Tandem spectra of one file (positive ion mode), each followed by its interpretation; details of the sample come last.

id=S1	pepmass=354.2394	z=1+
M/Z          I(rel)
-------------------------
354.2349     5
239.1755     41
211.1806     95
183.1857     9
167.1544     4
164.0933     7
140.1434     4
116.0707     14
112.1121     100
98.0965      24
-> Likely formula C18H31N3O4 ([M+H]+, ion C18H32N3O4+). Confidence 0.96. RT = 149 s.
Assigned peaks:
- 354.2349 precursor
- 239.1755 C13H23N2O2+ (C5H9NO2 lost)
- 211.1806 C12H23N2O+ (C6H9NO3 lost)
- 183.1857 C11H23N2+ (C7H9NO4 lost)
- 167.1544 C10H19N2+ (C8H13NO4 lost)
- 140.1434 C9H18N+
- 116.0707 C5H10NO2+
- 112.1121 C7H14N+
- 98.0965 C6H12N+

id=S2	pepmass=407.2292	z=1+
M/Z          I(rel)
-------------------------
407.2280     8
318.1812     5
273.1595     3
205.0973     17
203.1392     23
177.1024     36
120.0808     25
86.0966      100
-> Likely formula C20H30N4O5 ([M+H]+, ion C20H31N4O5+). Confidence 1.00. RT = 137 s.
Assigned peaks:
- 407.2280 precursor
- 318.1812 C17H24N3O3+ (C3H7NO2 lost)
- 205.0973 C11H13N2O2+
- 203.1392 C9H19N2O3+
- 177.1024 C10H13N2O+
- 120.0808 C8H10N+
- 86.0966 C5H12N+

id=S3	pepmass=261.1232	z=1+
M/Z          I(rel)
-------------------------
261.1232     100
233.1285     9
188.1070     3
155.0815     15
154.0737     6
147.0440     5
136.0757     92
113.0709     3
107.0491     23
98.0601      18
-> [M+H]+, C14H16N2O3, C1CCN2C(=O)C(Cc3ccc(O)cc3)N=C(O)C12, cyclo(tyrosyl-prolyl) [level 2]. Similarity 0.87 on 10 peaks. RT = 94 s.
Assigned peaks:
- 261.1232 precursor
- 233.1285 C13H17N2O2+ (CO lost)
- 188.1070 C12H14NO+ (C2H3NO2 lost)
- 155.0815 C7H11N2O2+ (piece *C1N=C(O)C2CCCN2C1=O)
- 147.0440 C9H7O2+ (C5H10N2O lost)
- 136.0757 C8H10NO+ tyrosine immonium
- 113.0709 C5H9N2O+ (C9H8O2 lost)
- 107.0491 C7H7O+ hydroxybenzyl
- 98.0601 C5H8NO+ (C9H9NO2 lost)

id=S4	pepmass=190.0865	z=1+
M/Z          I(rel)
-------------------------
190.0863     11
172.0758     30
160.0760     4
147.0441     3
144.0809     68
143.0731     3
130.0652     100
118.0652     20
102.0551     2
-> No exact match. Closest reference: Indolelactic acid, O=C(O)C(O)Cc1c[nH]c2ccccc12 ([M+H]+ 206.0812), shifted by -15.9949 (-O). That gives C11H11NO2 ([M+H]+). The formula is firmer than the structure. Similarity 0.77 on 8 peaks. RT = 118 s.
Assigned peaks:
- 190.0863 precursor
- 172.0758 C11H10NO+ (H2O lost)
- 160.0760 C10H10NO+ (CH2O lost)
- 144.0809 C10H10N+ (CH2O2 lost)
- 130.0652 C9H8N+ (C2H4O2 lost)
- 118.0652 C8H8N+ (C3H4O2 lost)

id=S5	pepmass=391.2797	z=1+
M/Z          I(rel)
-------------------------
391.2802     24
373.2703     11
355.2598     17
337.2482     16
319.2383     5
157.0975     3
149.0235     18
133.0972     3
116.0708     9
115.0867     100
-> Ion formula probably C19H39N2O6+. Confidence 0.51. RT = 139 s.
Assigned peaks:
- 391.2802 precursor
- 373.2703 C19H37N2O5+ (H2O lost)
- 355.2598 C19H35N2O4+ (2 H2O lost)
- 337.2482 C19H33N2O3+ (3 H2O lost)
- 319.2383 C19H31N2O2+ (H8O4 lost)
- 149.0235 C8H5O3+
- 116.0708 C5H10NO2+
- 115.0867 C5H11N2O+

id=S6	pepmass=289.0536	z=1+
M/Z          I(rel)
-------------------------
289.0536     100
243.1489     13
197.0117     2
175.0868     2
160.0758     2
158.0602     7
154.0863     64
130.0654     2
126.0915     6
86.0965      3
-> No confident match or formula. RT = 155 s

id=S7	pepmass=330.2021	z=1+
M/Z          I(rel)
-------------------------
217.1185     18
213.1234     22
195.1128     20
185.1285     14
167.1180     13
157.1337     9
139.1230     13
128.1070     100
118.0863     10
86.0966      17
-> Likely formula C15H27N3O5 ([M+H]+, ion C15H28N3O5+). Likely class: Carboxylic acids and derivatives. Confidence 0.84. RT = 134 s.
Assigned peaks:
- 217.1185 C9H17N2O4+ (C6H11NO lost)
- 213.1234 C10H17N2O3+ (C5H11NO2 lost)
- 195.1128 C10H15N2O2+ (C5H13NO3 lost)
- 185.1285 C9H17N2O2+ (C6H11NO3 lost)
- 167.1180 C9H15N2O+ (C6H13NO4 lost)
- 157.1337 C8H17N2O+ (C7H11NO4 lost)
- 139.1230 C8H15N2+ (C7H13NO5 lost)
- 128.1070 C7H14NO+
- 118.0863 C5H12NO2+
- 86.0966 C5H12N+

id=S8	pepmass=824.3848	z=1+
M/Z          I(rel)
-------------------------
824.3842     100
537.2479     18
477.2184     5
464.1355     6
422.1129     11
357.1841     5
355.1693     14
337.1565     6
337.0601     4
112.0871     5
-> Unknown. RT = 210 s

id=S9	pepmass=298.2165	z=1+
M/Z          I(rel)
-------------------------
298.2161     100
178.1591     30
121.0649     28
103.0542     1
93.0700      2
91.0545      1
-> Likely formula C20H27NO ([M+H]+, ion C20H28NO+). Likely class: Benzene and substituted derivatives. Confidence 0.88. RT = 201 s.
Structure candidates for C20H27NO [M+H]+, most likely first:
- 4-[2-(6-phenylhexylamino)ethyl]phenol, Oc1ccc(CCNCCCCCCc2ccccc2)cc1, p=48%
- other, p=52%
Assigned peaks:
- 298.2161 precursor
- 178.1591 C12H20N+ (C8H8O lost)
- 121.0649 C8H9O+ (C12H19N lost)
- 93.0700 C7H9+

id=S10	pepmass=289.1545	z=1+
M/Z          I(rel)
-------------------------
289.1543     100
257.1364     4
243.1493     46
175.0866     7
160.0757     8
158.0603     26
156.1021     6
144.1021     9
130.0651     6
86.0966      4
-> Likely formula C16H20N2O3 ([M+H]+, ion C16H21N2O3+). Likely class: Carboxylic acids and derivatives. Confidence 0.80. RT = 136 s.
Assigned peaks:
- 289.1543 precursor
- 243.1493 C15H19N2O+ (CH2O2 lost)
- 175.0866 C10H11N2O+ (C6H10O2 lost)
- 160.0757 C10H10NO+ (C6H11NO2 lost)
- 158.0603 C10H8NO+ (C6H13NO2 lost)
- 156.1021 C8H14NO2+ (C8H7NO lost)
- 144.1021 C7H14NO2+ (C9H7NO lost)
- 130.0651 C9H8N+ (C7H13NO3 lost)
- 86.0966 C5H12N+

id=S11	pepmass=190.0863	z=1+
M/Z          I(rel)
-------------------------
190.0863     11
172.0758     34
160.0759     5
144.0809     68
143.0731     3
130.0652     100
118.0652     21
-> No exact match. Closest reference: Indolelactic acid, O=C(O)C(O)Cc1c[nH]c2ccccc12 ([M+H]+ 206.0812), shifted by -15.9949 (-O). Likely C11H11NO2, observed as [M+H]+. The link is tentative. RT = 154 s.
Assigned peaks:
- 190.0863 precursor
- 172.0758 C11H10NO+ (H2O lost)
- 160.0759 C10H10NO+ (CH2O lost)
- 144.0809 C10H10N+ (CH2O2 lost)
- 130.0652 C9H8N+ (C2H4O2 lost)
- 118.0652 C8H8N+ (C3H4O2 lost)

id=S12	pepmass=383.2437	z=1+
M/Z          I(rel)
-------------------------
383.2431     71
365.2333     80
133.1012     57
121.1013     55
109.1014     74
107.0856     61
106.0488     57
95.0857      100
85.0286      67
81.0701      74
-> Ion formula probably C21H35O6+. Confidence 0.58. RT = 185 s.
Assigned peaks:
- 383.2431 precursor
- 365.2333 C21H33O5+ (H2O lost)
- 133.1012 C10H13+
- 121.1013 C9H13+
- 109.1014 C8H13+
- 107.0856 C8H11+
- 95.0857 C7H11+
- 85.0286 C4H5O2+
- 81.0701 C6H9+

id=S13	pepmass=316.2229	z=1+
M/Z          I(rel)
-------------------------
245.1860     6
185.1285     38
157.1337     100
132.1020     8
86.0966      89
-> Likely formula C15H29N3O4 ([M+H]+, ion C15H30N3O4+). Confidence 0.99. RT = 140 s.
Structure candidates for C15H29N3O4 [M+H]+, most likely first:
- Ala-Ile-Ile, CCC(C)C(NC(=O)C(NC(=O)C(C)N)C(C)CC)C(=O)O, p=8%
- Ala-Ile-Leu, CCC(C)C(NC(=O)C(C)N)C(=O)NC(CC(C)C)C(=O)O, p=6%
- Ala-Leu-Ile, CCC(C)C(NC(=O)C(CC(C)C)NC(=O)C(C)N)C(=O)O, p=5%
- Ala-Leu-Leu, CC(C)CC(NC(=O)C(CC(C)C)NC(=O)C(C)N)C(=O)O, p=3%
- other, p=78%
Assigned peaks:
- 245.1860 C12H25N2O3+ (C3H5NO lost)
- 185.1285 C9H17N2O2+ (C6H13NO2 lost)
- 157.1337 C8H17N2O+ (C7H13NO3 lost)
- 132.1020 C6H14NO2+ (C9H16N2O2 lost)
- 86.0966 C5H12N+

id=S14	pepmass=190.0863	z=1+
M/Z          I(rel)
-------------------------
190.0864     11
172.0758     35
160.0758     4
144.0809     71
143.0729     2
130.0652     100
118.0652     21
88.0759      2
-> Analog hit: Indolelactic acid | O=C(O)C(O)Cc1c[nH]c2ccccc12 | [M+H]+ | delta -15.9949 | -O. Likely C11H11NO2, observed as [M+H]+. The link is tentative. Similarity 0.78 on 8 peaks. RT = 105 s.
Assigned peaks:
- 190.0864 precursor
- 172.0758 C11H10NO+ (H2O lost)
- 160.0758 C10H10NO+ (CH2O lost)
- 144.0809 C10H10N+ (CH2O2 lost)
- 130.0652 C9H8N+ (C2H4O2 lost)
- 118.0652 C8H8N+ (C3H4O2 lost)

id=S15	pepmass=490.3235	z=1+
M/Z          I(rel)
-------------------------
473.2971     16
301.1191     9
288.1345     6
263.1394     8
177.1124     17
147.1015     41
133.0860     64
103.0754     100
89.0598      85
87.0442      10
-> Ion formula C21H48NO11+; adduct and structure open. Likely class: Organooxygen compounds. Confidence 1.00. RT = 151 s.
Assigned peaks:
- 473.2971 C21H45O11+ (NH3 lost)
- 177.1124 C8H17O4+
- 147.1015 C7H15O3+
- 133.0860 C6H13O3+
- 103.0754 C5H11O2+
- 89.0598 C4H9O2+
- 87.0442 C4H7O2+

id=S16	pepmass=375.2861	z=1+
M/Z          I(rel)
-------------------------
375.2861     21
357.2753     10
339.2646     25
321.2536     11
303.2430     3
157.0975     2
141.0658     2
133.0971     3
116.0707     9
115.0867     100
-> Likely formula C19H38N2O5 ([M+H]+, ion C19H39N2O5+). Confidence 0.99. RT = 179 s.
Assigned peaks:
- 375.2861 precursor
- 357.2753 C19H37N2O4+ (H2O lost)
- 339.2646 C19H35N2O3+ (2 H2O lost)
- 321.2536 C19H33N2O2+ (3 H2O lost)
- 116.0707 C5H10NO2+
- 115.0867 C5H11N2O+

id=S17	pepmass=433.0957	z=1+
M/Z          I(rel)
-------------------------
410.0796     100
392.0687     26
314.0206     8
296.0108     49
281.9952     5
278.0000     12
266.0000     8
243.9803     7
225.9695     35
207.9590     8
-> No annotation. RT = 132 s

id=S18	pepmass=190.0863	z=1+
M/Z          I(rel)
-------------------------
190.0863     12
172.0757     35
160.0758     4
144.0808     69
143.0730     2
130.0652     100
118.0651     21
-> Level 3: related to the [M+H]+ ion of Indolelactic acid, O=C(O)C(O)Cc1c[nH]c2ccccc12, with -O (-15.9949 Da). So [M+H]+ of C11H11NO2. Treat the relationship as a lead only. RT = 143 s.
Assigned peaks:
- 190.0863 precursor
- 172.0757 C11H10NO+ (H2O lost)
- 160.0758 C10H10NO+ (CH2O lost)
- 144.0808 C10H10N+ (CH2O2 lost)
- 130.0652 C9H8N+ (C2H4O2 lost)
- 118.0651 C8H8N+ (C3H4O2 lost)

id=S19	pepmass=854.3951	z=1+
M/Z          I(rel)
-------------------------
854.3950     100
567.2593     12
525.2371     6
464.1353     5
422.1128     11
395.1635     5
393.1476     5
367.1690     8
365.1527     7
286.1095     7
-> No annotation. RT = 163 s

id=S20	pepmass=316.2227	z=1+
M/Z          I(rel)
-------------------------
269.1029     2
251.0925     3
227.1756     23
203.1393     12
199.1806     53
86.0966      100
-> Likely formula C15H29N3O4 ([M+H]+, ion C15H30N3O4+). Likely class: Polypeptides. Confidence 1.00. RT = 106 s.
Structure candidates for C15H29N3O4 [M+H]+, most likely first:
- Ile-Ile-Ala, CCC(C)C(N)C(=O)NC(C(=O)NC(C)C(=O)O)C(C)CC, p=9%
- Leu-Leu-Ala, CC(C)CC(N)C(=O)NC(CC(C)C)C(=O)NC(C)C(=O)O, p=6%
- Ile-Leu-Ala, CCC(C)C(N)C(=O)NC(CC(C)C)C(=O)NC(C)C(=O)O, p=6%
- Leu-Ile-Ala, CCC(C)C(NC(=O)C(N)CC(C)C)C(=O)NC(C)C(=O)O, p=5%
- other, p=74%
Assigned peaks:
- 227.1756 C12H23N2O2+ (C3H7NO2 lost)
- 203.1393 C9H19N2O3+ (C6H11NO lost)
- 199.1806 C11H23N2O+ (C4H7NO3 lost)
- 86.0966 C5H12N+

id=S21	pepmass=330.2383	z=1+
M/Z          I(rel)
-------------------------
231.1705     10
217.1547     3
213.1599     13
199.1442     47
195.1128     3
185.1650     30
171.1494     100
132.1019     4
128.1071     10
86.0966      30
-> Likely formula C16H31N3O4 ([M+H]+, ion C16H32N3O4+). Confidence 0.99. RT = 128 s.
Structure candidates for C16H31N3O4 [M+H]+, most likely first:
- Val-Val-Ile, CCC(C)C(NC(=O)C(NC(=O)C(N)C(C)C)C(C)C)C(=O)O, p=23%
- Val-Val-Leu, CC(C)CC(NC(=O)C(NC(=O)C(N)C(C)C)C(C)C)C(=O)O, p=16%
- other, p=61%
Assigned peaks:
- 231.1705 C11H23N2O3+ (C5H9NO lost)
- 213.1599 C11H21N2O2+ (C5H11NO2 lost)
- 199.1442 C10H19N2O2+ (C6H13NO2 lost)
- 185.1650 C10H21N2O+ (C6H11NO3 lost)
- 171.1494 C9H19N2O+ (C7H13NO3 lost)
- 132.1019 C6H14NO2+ (C10H18N2O2 lost)
- 128.1071 C7H14NO+
- 86.0966 C5H12N+

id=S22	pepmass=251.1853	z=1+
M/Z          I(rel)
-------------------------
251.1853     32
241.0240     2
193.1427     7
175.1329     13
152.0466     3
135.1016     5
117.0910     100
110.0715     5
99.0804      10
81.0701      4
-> Ion formula C12H27O5+; adduct and structure open. Likely class: Organooxygen compounds. Confidence 1.00. RT = 149 s.
Assigned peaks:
- 251.1853 precursor
- 193.1427 C9H21O4+ (C3H6O lost)
- 175.1329 C9H19O3+ (C3H8O2 lost)
- 135.1016 C6H15O3+ (C6H12O2 lost)
- 117.0910 C6H13O2+ (C6H14O3 lost)
- 99.0804 C6H11O+ (C6H16O4 lost)

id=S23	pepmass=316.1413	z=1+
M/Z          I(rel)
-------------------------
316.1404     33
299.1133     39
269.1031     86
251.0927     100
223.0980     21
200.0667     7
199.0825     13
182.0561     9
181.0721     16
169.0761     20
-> Likely formula C15H17N5O3 ([M+H]+, ion C15H18N5O3+). Confidence 0.93. RT = 94 s.
Assigned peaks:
- 316.1404 precursor
- 299.1133 C15H15N4O3+ (NH3 lost)
- 269.1031 C14H13N4O2+ (CH5NO lost)
- 251.0927 C14H11N4O+ (CH7NO2 lost)
- 223.0980 C13H11N4+ (C2H7NO3 lost)
- 199.0825 C7H11N4O3+ (C8H7N lost)
- 182.0561 C7H8N3O3+ (C8H10N2 lost)
- 181.0721 C7H9N4O2+ (C8H9NO lost)
- 169.0761 C11H9N2+ (C4H9N3O3 lost)

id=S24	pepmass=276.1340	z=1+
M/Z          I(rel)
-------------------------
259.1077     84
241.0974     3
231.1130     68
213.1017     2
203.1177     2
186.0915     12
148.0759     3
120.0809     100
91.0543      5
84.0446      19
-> Ion formula C14H18N3O3+; adduct and structure open. Likely class: Carboxylic acids and derivatives. Confidence 1.00. RT = 97 s.
Structure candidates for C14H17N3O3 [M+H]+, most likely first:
- Cyclo(S-Phe-S-Gln), NC(=O)CCC1NC(=O)C(Cc2ccccc2)NC1=O, p=30%
- other, p=70%
Assigned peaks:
- 259.1077 C14H15N2O3+ (NH3 lost)
- 231.1130 C13H15N2O2+ (CH3NO lost)
- 186.0915 C12H12NO+ (C2H6N2O2 lost)
- 120.0809 C8H10N+ (C6H8N2O3 lost)
- 91.0543 C7H7+ (C7H11N3O3 lost)
- 84.0446 C4H6NO+ (C10H12N2O2 lost)

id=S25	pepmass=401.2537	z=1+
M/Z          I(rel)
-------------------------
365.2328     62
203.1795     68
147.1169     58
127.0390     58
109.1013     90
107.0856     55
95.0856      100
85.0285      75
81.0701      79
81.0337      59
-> Ion formula C21H37O7+; adduct and structure open. Confidence 1.00. RT = 197 s.
Assigned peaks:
- 365.2328 C21H33O5+ (2 H2O lost)
- 203.1795 C15H23+ (C6H14O7 lost)
- 147.1169 C11H15+
- 127.0390 C6H7O3+
- 109.1013 C8H13+
- 107.0856 C8H11+
- 95.0856 C7H11+
- 85.0285 C4H5O2+
- 81.0701 C6H9+
- 81.0337 C5H5O+

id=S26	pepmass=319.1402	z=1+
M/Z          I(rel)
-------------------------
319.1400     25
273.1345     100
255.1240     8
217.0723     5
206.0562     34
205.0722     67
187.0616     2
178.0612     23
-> Likely formula C15H18N4O4 ([M+H]+, ion C15H19N4O4+). Likely class: Carboxylic acids and derivatives. Confidence 0.99. RT = 192 s.
Structure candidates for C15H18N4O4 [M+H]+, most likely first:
- CCC(C)C(NC(=O)c1ccc2nc(C)[nH]c(=O)c2n1)C(=O)O (in silico), p=15%
- other, p=85%
Assigned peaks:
- 319.1400 precursor
- 273.1345 C14H17N4O2+ (CH2O2 lost)
- 255.1240 C14H15N4O+ (CH2O2 + H2O lost)
- 217.0723 C10H9N4O2+ (C5H10O2 lost)
- 206.0562 C9H8N3O3+ (C6H11NO lost)
- 205.0722 C9H9N4O2+ (C6H10O2 lost)
- 178.0612 C8H8N3O2+ (C7H11NO2 lost)

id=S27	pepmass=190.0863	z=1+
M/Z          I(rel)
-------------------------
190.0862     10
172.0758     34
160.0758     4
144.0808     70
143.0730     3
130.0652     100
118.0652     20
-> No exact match. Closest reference: Indolelactic acid, O=C(O)C(O)Cc1c[nH]c2ccccc12 ([M+H]+ 206.0812), shifted by -15.9949 (-O). That gives C11H11NO2 ([M+H]+). The scaffold is a hypothesis. RT = 111 s.
Assigned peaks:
- 190.0862 precursor
- 172.0758 C11H10NO+ (H2O lost)
- 160.0758 C10H10NO+ (CH2O lost)
- 144.0808 C10H10N+ (CH2O2 lost)
- 130.0652 C9H8N+ (C2H4O2 lost)
- 118.0652 C8H8N+ (C3H4O2 lost)

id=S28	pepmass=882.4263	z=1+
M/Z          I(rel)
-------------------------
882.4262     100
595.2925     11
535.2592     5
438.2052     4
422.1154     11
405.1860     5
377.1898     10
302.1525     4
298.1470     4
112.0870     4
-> Unassigned. RT = 188 s

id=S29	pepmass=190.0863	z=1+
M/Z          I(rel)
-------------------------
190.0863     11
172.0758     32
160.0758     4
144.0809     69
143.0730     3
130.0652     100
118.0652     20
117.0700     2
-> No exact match. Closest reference: Indolelactic acid, O=C(O)C(O)Cc1c[nH]c2ccccc12 ([M+H]+ 206.0812), shifted by -15.9949 (-O). That gives C11H11NO2 ([M+H]+). Treat the relationship as a lead only. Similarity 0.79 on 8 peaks. RT = 137 s.
Assigned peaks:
- 190.0863 precursor
- 172.0758 C11H10NO+ (H2O lost)
- 160.0758 C10H10NO+ (CH2O lost)
- 144.0809 C10H10N+ (CH2O2 lost)
- 130.0652 C9H8N+ (C2H4O2 lost)
- 118.0652 C8H8N+ (C3H4O2 lost)
- 117.0700 C9H9+ (C2H3NO2 lost)

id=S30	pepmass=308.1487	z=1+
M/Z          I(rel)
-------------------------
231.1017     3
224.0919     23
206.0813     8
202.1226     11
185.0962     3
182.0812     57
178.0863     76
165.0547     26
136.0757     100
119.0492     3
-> Ion formula C16H22NO5+; adduct and structure open. Likely class: Carboxylic acids and derivatives. Confidence 0.99. RT = 165 s.
Assigned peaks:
- 224.0919 C11H14NO4+ (C5H8O lost)
- 206.0813 C11H12NO3+ (C5H10O2 lost)
- 202.1226 C13H16NO+ (C3H6O4 lost)
- 182.0812 C9H12NO3+ (C7H10O2 lost)
- 178.0863 C10H12NO2+ (C6H10O3 lost)
- 165.0547 C9H9O3+ (C7H13NO2 lost)
- 136.0757 C8H10NO+ (C8H12O4 lost)

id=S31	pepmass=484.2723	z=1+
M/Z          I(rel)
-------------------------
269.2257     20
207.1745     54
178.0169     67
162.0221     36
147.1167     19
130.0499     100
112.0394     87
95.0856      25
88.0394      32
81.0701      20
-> Ion formula C25H42NO6S+; adduct and structure open. Likely class: Prenol lipids. Confidence 0.93. RT = 214 s.
Assigned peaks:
- 269.2257 C20H29+
- 207.1745 C14H23O+
- 178.0169 C5H8NO4S+
- 162.0221 C5H8NO3S+
- 147.1167 C11H15+
- 130.0499 C5H8NO3+
- 112.0394 C5H6NO2+
- 95.0856 C7H11+
- 88.0394 C3H6NO2+
- 81.0701 C6H9+

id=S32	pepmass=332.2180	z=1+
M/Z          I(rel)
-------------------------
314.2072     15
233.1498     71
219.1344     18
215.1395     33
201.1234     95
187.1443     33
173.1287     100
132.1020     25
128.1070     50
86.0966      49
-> Likely formula C15H29N3O5 ([M+H]+, ion C15H30N3O5+). Likely class: Polypeptides. Confidence 1.00. RT = 118 s.
Structure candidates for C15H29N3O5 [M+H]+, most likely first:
- Val-Thr-Ile, CCC(C)C(NC(=O)C(NC(=O)C(N)C(C)C)C(C)O)C(=O)O, p=8%
- Val-Thr-Leu, CC(C)CC(NC(=O)C(NC(=O)C(N)C(C)C)C(C)O)C(=O)O, p=6%
- other, p=86%
Assigned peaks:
- 314.2072 C15H28N3O4+ (H2O lost)
- 233.1498 C10H21N2O4+ (C5H9NO lost)
- 219.1344 C9H19N2O4+ (C6H11NO lost)
- 215.1395 C10H19N2O3+ (C5H11NO2 lost)
- 201.1234 C9H17N2O3+ (C6H13NO2 lost)
- 187.1443 C9H19N2O2+ (C6H11NO3 lost)
- 173.1287 C8H17N2O2+ (C7H13NO3 lost)
- 132.1020 C6H14NO2+
- 128.1070 C7H14NO+
- 86.0966 C5H12N+

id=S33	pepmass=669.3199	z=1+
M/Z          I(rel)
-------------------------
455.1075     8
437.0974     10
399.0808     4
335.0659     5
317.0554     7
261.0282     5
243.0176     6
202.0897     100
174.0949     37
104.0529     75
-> No annotation. RT = 186 s

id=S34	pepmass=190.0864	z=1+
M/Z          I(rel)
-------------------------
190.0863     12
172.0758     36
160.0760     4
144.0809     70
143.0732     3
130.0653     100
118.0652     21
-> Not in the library, but it fragments like Indolelactic acid (O=C(O)C(O)Cc1c[nH]c2ccccc12) offset by -15.9949 = -O. So [M+H]+ of C11H11NO2. The scaffold is a hypothesis. RT = 131 s.
Assigned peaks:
- 190.0863 precursor
- 172.0758 C11H10NO+ (H2O lost)
- 160.0760 C10H10NO+ (CH2O lost)
- 144.0809 C10H10N+ (CH2O2 lost)
- 130.0653 C9H8N+ (C2H4O2 lost)
- 118.0652 C8H8N+ (C3H4O2 lost)

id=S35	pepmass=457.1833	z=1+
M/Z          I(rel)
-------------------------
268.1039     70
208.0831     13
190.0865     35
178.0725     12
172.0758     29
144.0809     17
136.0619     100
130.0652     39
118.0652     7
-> Likely formula C21H24N6O6 ([M+H]+, ion C21H25N6O6+). Likely class: Purine nucleosides. Confidence 0.96. RT = 131 s.
Structure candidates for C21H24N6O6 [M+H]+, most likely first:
- OCC(O)C(Nc1ncnc2c1ncn2C1OC(CO)C(O)C1O)c1c[nH]c2ccccc12 (in silico), p=13%
- other, p=87%
Assigned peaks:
- 268.1039 C10H14N5O4+ (C11H11NO2 lost)
- 208.0831 C8H10N5O2+
- 190.0865 C11H12NO2+
- 178.0725 C7H8N5O+
- 172.0758 C11H10NO+
- 144.0809 C10H10N+
- 136.0619 C5H6N5+
- 130.0652 C9H8N+
- 118.0652 C8H8N+

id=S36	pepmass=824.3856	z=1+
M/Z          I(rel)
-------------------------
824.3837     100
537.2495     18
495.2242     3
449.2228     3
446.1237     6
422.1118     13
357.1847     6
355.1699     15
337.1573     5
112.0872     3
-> No annotation. RT = 217 s

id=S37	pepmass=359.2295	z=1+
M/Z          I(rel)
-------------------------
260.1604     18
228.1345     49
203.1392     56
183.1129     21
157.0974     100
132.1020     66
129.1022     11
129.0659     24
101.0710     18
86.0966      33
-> Likely formula C16H30N4O5 ([M+H]+, ion C16H31N4O5+). Likely class: Polypeptides. Confidence 1.00. RT = 107 s.
Assigned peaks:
- 260.1604 C11H22N3O4+ (C5H9NO lost)
- 228.1345 C10H18N3O3+ (C6H13NO2 lost)
- 203.1392 C9H19N2O3+ (C7H12N2O2 lost)
- 183.1129 C9H15N2O2+ (C7H16N2O3 lost)
- 157.0974 C7H13N2O2+
- 132.1020 C6H14NO2+
- 129.1022 C6H13N2O+
- 129.0659 C5H9N2O2+
- 101.0710 C4H9N2O+
- 86.0966 C5H12N+

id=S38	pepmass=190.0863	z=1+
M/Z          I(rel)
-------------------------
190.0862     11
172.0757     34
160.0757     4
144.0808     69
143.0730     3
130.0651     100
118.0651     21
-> Level 3: related to the [M+H]+ ion of Indolelactic acid, O=C(O)C(O)Cc1c[nH]c2ccccc12, with -O (-15.9949 Da). Ion C11H12NO2+, neutral C11H11NO2. The formula is firmer than the structure. RT = 99 s.
Assigned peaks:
- 190.0862 precursor
- 172.0757 C11H10NO+ (H2O lost)
- 160.0757 C10H10NO+ (CH2O lost)
- 144.0808 C10H10N+ (CH2O2 lost)
- 130.0651 C9H8N+ (C2H4O2 lost)
- 118.0651 C8H8N+ (C3H4O2 lost)

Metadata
Species: Amycolatopsis
Acquired on: Q-Exactive
Study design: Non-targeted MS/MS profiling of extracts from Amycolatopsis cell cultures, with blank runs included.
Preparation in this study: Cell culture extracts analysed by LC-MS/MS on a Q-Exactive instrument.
Method: Q-Exactive LC-MS/MS
Material: cell culture extract
Title: Amycolatopsis Extracts
Tags: Amycolatopsis, LC-MS/MS, extracts
